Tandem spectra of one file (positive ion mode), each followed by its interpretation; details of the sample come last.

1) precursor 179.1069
peak_mz:67.0551 rel:70 assignment:C5H7+ | peak_mz:81.0707 rel:146 assignment:C6H9+ (loss of C5H6O2) | peak_mz:91.0549 rel:142 assignment:C7H7+ (loss of C4H8O2) | peak_mz:93.0705 rel:97 assignment:C7H9+ (loss of C4H6O2) | peak_mz:95.0861 rel:115 assignment:C7H11+ (loss of C4H4O2) | peak_mz:105.0704 rel:241 assignment:C8H9+ (loss of C3H6O2) | peak_mz:107.0860 rel:107 assignment:C8H11+ (loss of C3H4O2) | peak_mz:109.0653 rel:107 assignment:C7H9O+ (loss of C4H6O) | peak_mz:109.1016 rel:90 assignment:C8H13+ (loss of C3H2O2) | peak_mz:119.0859 rel:197 assignment:C9H11+ (loss of C2H4O2) | peak_mz:123.0808 rel:106 | peak_mz:123.1171 rel:89 assignment:C9H15+ (loss of C2O2) | peak_mz:133.1013 rel:708 | peak_mz:137.0962 rel:266 assignment:C9H13O+ (loss of C2H2O) | peak_mz:151.1118 rel:1000 assignment:C10H15O+ (loss of CO) | peak_mz:152.1153 rel:76 | peak_mz:161.0962 rel:231 assignment:C11H13O+ (loss of H2O) | peak_mz:179.1067 rel:762 assignment:C11H15O2+ (precursor)
Annotation: Composition C11H15O2+; not identified further. Confidence 1.00. Elutes at 9.1 min.

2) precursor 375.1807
peak_mz:81.0706 rel:361 assignment:C6H9+ | peak_mz:93.0703 rel:309 assignment:C7H9+ | peak_mz:95.0499 rel:340 assignment:C6H7O+ | peak_mz:95.0863 rel:354 assignment:C7H11+ | peak_mz:107.0859 rel:374 assignment:C8H11+ | peak_mz:109.0653 rel:350 assignment:C7H9O+ | peak_mz:109.1016 rel:310 assignment:C8H13+ | peak_mz:119.0858 rel:344 assignment:C9H11+ | peak_mz:123.0808 rel:331 | peak_mz:167.0708 rel:337 assignment:C9H11O3+ | peak_mz:269.1547 rel:442 assignment:C18H21O2+ | peak_mz:283.1342 rel:345 assignment:C18H19O3+ (loss of C3H8O3) | peak_mz:297.1497 rel:561 assignment:C19H21O3+ (loss of C2H6O3) | peak_mz:315.1603 rel:452 assignment:C19H23O4+ (loss of C2H4O2) | peak_mz:329.1757 rel:370 assignment:C20H25O4+ (loss of CH2O2) | peak_mz:343.1559 rel:300 assignment:C20H23O5+ (loss of CH4O) | peak_mz:357.1700 rel:349 assignment:C21H25O5+ (loss of H2O) | peak_mz:375.1810 rel:1000 assignment:C21H27O6+ (precursor)
Annotation: Composition C21H27O6+; not identified further. Confidence 1.00. Elutes at 9.1 min.

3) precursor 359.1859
peak_mz:59.0501 rel:326 assignment:C3H7O+ | peak_mz:81.0707 rel:438 assignment:C6H9+ | peak_mz:93.0706 rel:358 assignment:C7H9+ | peak_mz:95.0863 rel:409 assignment:C7H11+ | peak_mz:99.0448 rel:757 assignment:C5H7O2+ | peak_mz:107.0861 rel:373 assignment:C8H11+ | peak_mz:109.0655 rel:336 assignment:C7H9O+ | peak_mz:109.1018 rel:299 assignment:C8H13+ | peak_mz:119.0860 rel:331 assignment:C9H11+ | peak_mz:121.1014 rel:297 | peak_mz:183.1167 rel:295 assignment:C14H15+ | peak_mz:239.1437 rel:313 assignment:C17H19O+ | peak_mz:281.1536 rel:464 assignment:C19H21O2+ (loss of C2H6O3) | peak_mz:285.1486 rel:359 assignment:C18H21O3+ (loss of C3H6O2) | peak_mz:299.1647 rel:512 assignment:C19H23O3+ (loss of C2H4O2) | peak_mz:313.1808 rel:346 assignment:C20H25O3+ (loss of CH2O2) | peak_mz:341.1742 rel:452 assignment:C21H25O4+ (loss of H2O) | peak_mz:359.1865 rel:1000 assignment:C21H27O5+ (precursor)
Annotation: Composition C21H27O5+; not identified further. Confidence 1.00. Elutes at 9.1 min.

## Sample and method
Listed for the study as a whole: Synechococcus, environmental samples
Mass spectrometer: Q Exactive
Material: marine DOM
Method: Pos mode, MS2
Dataset: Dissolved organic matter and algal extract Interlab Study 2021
Tags: Marine water, Phytoplankton
